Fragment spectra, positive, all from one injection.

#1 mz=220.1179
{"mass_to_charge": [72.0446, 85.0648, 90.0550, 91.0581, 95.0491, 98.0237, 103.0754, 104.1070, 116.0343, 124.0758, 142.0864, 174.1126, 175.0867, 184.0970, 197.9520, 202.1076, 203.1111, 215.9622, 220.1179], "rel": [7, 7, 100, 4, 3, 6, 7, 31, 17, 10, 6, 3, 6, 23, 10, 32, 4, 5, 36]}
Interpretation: Neutral formula C9H17NO5 ([M+H]+); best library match pantothenic acid, SMILES CC(C)(CO)C(O)C(=O)NCCC(=O)O. Eluted at 41 s.
Annotated peaks: 72.0446 = C3H6NO+ (C6H12O4 lost); 85.0648 = C5H9O+ (C4H9NO4 lost); 90.0550 = C3H8NO2+ (C6H10O3 lost); 95.0491 = C6H7O+ (C3H11NO4 lost); 98.0237 = C4H4NO2+ (C5H14O3 lost); 103.0754 = C5H11O2+ from *C(O)C(C)(C)CO; 116.0343 = C4H6NO3+ from *C(=O)NCCC(=O)O; 124.0758 = C7H10NO+ (C2H8O4 lost); 142.0864 = C7H12NO2+ (C2H6O3 lost); 174.1126 = C8H16NO3+ (CH2O2 lost); 184.0970 = C9H14NO3+ (2 H2O lost); 202.1076 = C9H16NO4+ (H2O lost); 220.1179 = C9H18NO5+ (precursor)

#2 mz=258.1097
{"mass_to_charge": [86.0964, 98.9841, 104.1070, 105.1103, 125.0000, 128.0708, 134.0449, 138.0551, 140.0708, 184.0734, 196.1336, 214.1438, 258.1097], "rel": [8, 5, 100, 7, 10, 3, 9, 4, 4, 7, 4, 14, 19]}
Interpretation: No annotation. Eluted at 42 s.

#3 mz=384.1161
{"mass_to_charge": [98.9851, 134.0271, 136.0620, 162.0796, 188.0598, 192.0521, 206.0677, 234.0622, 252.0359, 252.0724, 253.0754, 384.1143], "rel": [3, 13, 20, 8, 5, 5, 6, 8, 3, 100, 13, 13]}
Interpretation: Level 2: S-N6-succinyladenosine | C14H17N5O8 | [M+H]+ | c12ncnc(NC(CC(=O)O)C(=O)O)c1ncn2C1OC(CO)C(O)C1O. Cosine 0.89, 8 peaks. Eluted at 45 s.
Annotated peaks: 136.0620 = C5H6N5+ protonated adenine; 192.0521 = C7H6N5O2+ (C7H12O6 lost); 206.0677 = C8H8N5O2+ (C6H10O6 lost); 252.0724 = C9H10N5O4+ from *n1cnc2c(NC(CC(=O)O)C(=O)O)ncnc21; 384.1143 = C14H18N5O8+ (precursor)

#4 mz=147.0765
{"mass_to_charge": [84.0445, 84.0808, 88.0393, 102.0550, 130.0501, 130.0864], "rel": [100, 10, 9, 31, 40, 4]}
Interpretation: [M+H]+, C5H10N2O3, C(=O)(O)C(N)CCC(=N)O, Glutamine [level 2]. Eluted at 51 s.
Annotated peaks: 84.0445 = C4H6NO+ (CH5NO2 lost); 102.0550 = C4H8NO2+ (CH3NO lost); 130.0501 = C5H8NO3+ (NH3 lost)

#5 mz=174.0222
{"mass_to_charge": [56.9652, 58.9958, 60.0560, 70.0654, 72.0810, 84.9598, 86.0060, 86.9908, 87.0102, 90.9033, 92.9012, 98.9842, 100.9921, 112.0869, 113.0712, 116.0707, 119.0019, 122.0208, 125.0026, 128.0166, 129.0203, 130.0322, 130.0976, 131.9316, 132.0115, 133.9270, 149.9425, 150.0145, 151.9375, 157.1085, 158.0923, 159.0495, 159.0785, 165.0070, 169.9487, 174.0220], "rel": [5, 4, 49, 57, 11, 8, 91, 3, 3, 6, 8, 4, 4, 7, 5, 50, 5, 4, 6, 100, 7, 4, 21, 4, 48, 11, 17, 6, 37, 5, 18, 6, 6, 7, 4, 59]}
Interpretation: Composition C6H8NO3S+; not identified further. Estimated probability 0.95. Eluted at 53 s.
Ranked candidates for C6H7NO3S [M+H]+: 7-oxo-4-thia-1-azabicyclo[3.2.0]heptane-2-carboxylic acid, O=C(O)C1CSC2CC(=O)N21: 0.15; CC(=O)C1=NC(C(=O)O)CS1 (in silico): 0.15; 7-oxo-4-thia-1-azabicyclo[3.2.0]heptane-3-carboxylic acid, O=C(O)C1CN2C(=O)CC2S1: 0.08; other: 0.62
Annotated peaks: 70.0654 = C4H8N+ (C2O3S lost); 86.0060 = C3H4NS+ (C3H4O3 lost); 128.0166 = C5H6NOS+ (CH2O2 lost); 130.0322 = C5H8NOS+ (CO2 lost); 132.0115 = C4H6NO2S+ (C2H2O lost); 174.0220 = C6H8NO3S+ (precursor)

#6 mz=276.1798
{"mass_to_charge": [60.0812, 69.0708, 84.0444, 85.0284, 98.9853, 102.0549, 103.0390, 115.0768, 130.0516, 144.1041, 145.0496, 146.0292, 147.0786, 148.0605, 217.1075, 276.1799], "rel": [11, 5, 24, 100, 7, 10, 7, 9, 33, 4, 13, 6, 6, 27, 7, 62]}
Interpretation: acylcarnitine; CAR 6:0;O; C13H25NO5; [M+H]+. The places of the oxygens and of any double bond are not determined. Eluted at 57 s.
Annotated peaks: 60.0812 = C3H10N+; 69.0708 = C5H9+; 84.0444 = C4H6NO+ (C9H20O4 lost); 85.0284 = C4H5O2+ (C9H21NO3 lost); 102.0549 = C4H8NO2+ (C9H18O3 lost); 103.0390 = C4H7O3+ (C9H19NO2 lost); 145.0496 = C6H9O4+ (C7H17NO lost); 148.0605 = C5H10NO4+ (C8H16O lost); 217.1075 = C10H17O5+ (C3H9N lost); 276.1799 = C13H26NO5+ (precursor)

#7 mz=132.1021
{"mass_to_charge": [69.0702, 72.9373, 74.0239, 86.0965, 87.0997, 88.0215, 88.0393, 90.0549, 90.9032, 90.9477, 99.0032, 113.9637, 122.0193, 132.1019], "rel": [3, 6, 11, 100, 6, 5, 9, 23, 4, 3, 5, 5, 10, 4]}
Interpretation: C6H14NO2+; most likely C6H13NO2 as [M+H]+. No structure assigned. Class: Carboxylic acids and derivatives. Estimated probability 0.95. Eluted at 60 s.
Ranked candidates for C6H13NO2 [M+H]+: Leucine, CC(C)CC(N)C(=O)O: 0.29; Isoleucine, CCC(C)C(N)C(=O)O: 0.13; Norleucine, CCCCC(N)C(=O)O: 0.03; other: 0.55
Annotated peaks: 74.0239 = C2H4NO2+ (C4H10 lost); 86.0965 = C5H12N+ (CH2O2 lost); 88.0393 = C3H6NO2+ (C3H8 lost); 90.0549 = C3H8NO2+ (C3H6 lost); 132.1019 = C6H14NO2+ (precursor)

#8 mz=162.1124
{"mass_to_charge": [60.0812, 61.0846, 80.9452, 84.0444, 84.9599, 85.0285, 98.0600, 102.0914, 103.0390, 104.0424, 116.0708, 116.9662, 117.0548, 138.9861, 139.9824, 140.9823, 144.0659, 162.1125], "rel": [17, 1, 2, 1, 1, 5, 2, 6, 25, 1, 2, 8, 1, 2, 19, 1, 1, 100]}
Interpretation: Composition C7H16NO3+; not identified further. Estimated probability 1.00. Eluted at 60 s.
Annotated peaks: 60.0812 = C3H10N+ (C4H6O3 lost); 84.0444 = C4H6NO+ (C3H10O2 lost); 85.0285 = C4H5O2+ (C3H11NO lost); 98.0600 = C5H8NO+ (C2H8O2 lost); 102.0914 = C5H12NO+ (C2H4O2 lost); 103.0390 = C4H7O3+ (C3H9N lost); 116.0708 = C5H10NO2+ (C2H6O lost); 117.0548 = C5H9O3+ (C2H7N lost); 162.1125 = C7H16NO3+ (precursor)

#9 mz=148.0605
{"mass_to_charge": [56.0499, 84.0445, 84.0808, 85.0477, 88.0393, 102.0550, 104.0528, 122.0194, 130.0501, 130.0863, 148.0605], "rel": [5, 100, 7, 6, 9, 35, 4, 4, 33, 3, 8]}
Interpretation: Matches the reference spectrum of glutamic acid. Formula C5H9NO4, ion [M+H]+, structure NC(CCC(=O)O)C(=O)O. Regioisomers cannot be ruled out by MS2. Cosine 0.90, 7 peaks. Eluted at 62 s.
Annotated peaks: 56.0499 = C3H6N+ (C2H4O4 lost); 84.0445 = C4H6NO+ (CH2O2 + H2O lost); 102.0550 = C4H8NO2+ (CH2O2 lost); 130.0501 = C5H8NO3+ (H2O lost); 148.0605 = C5H10NO4+ (precursor)

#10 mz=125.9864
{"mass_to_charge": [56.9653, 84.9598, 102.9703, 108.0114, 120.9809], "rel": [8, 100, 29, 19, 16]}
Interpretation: Unknown. Eluted at 65 s.

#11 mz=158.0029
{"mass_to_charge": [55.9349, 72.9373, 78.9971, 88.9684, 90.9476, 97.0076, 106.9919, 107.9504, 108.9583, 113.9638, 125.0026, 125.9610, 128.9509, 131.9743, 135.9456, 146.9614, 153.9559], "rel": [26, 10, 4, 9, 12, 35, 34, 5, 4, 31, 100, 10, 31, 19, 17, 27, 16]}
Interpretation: No annotation. Eluted at 77 s.

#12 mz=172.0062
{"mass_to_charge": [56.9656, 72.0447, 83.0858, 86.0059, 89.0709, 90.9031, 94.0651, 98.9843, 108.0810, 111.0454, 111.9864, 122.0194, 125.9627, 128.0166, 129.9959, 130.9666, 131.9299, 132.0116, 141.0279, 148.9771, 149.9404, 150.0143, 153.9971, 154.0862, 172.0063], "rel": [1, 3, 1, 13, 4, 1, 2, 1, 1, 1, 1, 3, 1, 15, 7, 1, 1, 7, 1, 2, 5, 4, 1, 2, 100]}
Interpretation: C6H6NO3S+; most likely C6H5NO3S as [M+H]+. No structure assigned. Estimated probability 0.94. Eluted at 83 s.
Ranked candidates for C6H5NO3S [M+H]+: 2-acetyl-1,3-thiazole-5-carboxylic acid, CC(=O)c1ncc(C(=O)O)s1: 0.30; other: 0.70
Annotated peaks: 72.0447 = C3H6NO+ (C3O2S lost); 86.0059 = C3H4NS+ (C3H2O3 lost); 128.0166 = C5H6NOS+ (CO2 lost); 129.9959 = C4H4NO2S+ (C2H2O lost); 172.0063 = C6H6NO3S+ (precursor)

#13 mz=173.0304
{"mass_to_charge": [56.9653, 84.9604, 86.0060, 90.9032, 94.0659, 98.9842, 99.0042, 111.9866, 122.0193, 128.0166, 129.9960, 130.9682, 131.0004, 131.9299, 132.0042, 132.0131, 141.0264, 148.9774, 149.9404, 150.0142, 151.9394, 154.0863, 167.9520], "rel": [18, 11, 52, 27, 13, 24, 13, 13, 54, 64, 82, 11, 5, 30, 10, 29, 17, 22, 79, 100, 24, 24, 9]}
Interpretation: No annotation. Eluted at 87 s.

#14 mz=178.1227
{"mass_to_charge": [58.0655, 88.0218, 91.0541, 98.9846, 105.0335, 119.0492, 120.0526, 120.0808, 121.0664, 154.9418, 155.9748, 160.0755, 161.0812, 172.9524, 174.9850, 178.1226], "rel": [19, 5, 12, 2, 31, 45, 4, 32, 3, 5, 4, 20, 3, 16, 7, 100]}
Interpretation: Composition C11H16NO+; not identified further. Estimated probability 0.93. Eluted at 90 s.
Ranked candidates for C11H16NO [M]+: trimethyl(phenacyl)azanium, C[N+](C)(C)CC(=O)c1ccccc1: 0.27; other: 0.73
Annotated peaks: 58.0655 = C3H8N+ (C8H8O lost); 91.0541 = C7H7+ (C4H9NO lost); 105.0335 = C7H5O+ (C4H11N lost); 119.0492 = C8H7O+ (C3H9N lost); 120.0808 = C8H10N+ (C3H6O lost); 178.1226 = C11H16NO+ (precursor)

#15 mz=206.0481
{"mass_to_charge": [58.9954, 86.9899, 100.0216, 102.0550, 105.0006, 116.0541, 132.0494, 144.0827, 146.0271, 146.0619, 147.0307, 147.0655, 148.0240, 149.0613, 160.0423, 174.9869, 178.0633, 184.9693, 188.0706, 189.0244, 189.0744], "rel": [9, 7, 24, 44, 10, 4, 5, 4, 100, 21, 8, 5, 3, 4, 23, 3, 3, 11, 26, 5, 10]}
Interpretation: C7H12NO4S+; most likely C7H11NO4S as [M+H]+. No structure assigned. Estimated probability 0.99. Eluted at 90 s.
Ranked candidates for C7H11NO4S [M+H]+: CC1(CC(=O)O)NC(C(=O)O)CS1 (in silico): 0.08; COC(=O)C1(C)NC(C(=O)O)CS1 (in silico): 0.04; other: 0.88
Annotated peaks: 58.9954 = C2H3S+ (C5H9NO4 lost); 86.9899 = C3H3OS+ (C4H9NO3 lost); 100.0216 = C4H6NS+ (C3H6O4 lost); 102.0550 = C4H8NO2+ (C3H4O2S lost); 105.0006 = C3H5O2S+ (C4H7NO2 lost); 116.0541 = C5H10NS+ (C2H2O4 lost); 146.0271 = C5H8NO2S+ (C2H4O2 lost); 160.0423 = C6H10NO2S+ (CH2O2 lost)

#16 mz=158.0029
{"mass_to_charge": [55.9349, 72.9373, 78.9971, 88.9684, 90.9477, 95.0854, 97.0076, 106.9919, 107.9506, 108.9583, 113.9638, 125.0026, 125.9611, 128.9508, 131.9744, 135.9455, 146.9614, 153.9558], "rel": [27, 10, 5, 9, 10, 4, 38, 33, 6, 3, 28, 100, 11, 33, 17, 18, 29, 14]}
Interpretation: No confident match or formula. Eluted at 91 s.

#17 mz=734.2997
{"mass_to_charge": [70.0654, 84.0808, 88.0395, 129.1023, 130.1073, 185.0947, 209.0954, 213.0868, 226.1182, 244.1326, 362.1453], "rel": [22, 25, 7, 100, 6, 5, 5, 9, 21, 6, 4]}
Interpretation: Composition C29H48N7O13S+; not identified further. Estimated probability 0.95. Eluted at 92 s.
Annotated peaks: 70.0654 = C4H8N+; 84.0808 = C5H10N+; 88.0395 = C3H6NO2+; 129.1023 = C6H13N2O+; 213.0868 = C9H13N2O4+; 226.1182 = C10H16N3O3+

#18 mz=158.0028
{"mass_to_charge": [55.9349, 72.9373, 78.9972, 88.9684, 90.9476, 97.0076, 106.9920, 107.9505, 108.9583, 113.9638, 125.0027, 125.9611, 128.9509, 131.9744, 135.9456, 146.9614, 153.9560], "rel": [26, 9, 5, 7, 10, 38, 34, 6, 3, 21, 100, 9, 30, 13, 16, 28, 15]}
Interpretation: Not annotated. Eluted at 103 s.

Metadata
Species: Mus musculus
MS platform: Q-Exactive
Preparation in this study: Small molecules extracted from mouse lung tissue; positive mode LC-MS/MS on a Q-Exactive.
Sample metadata: latitude and longitude as deposited: 32.84 N, 117.26 W; time: 6 weeks; medium: high-fat diet; method: positive mode LC-MS/MS, Q-Exactive; genotype: LDLR knockout; setting: On counter; material: lung tissue; treatment: air control
Study: Mouse Lung Tissue Extract
Keywords: Mouse, Lung
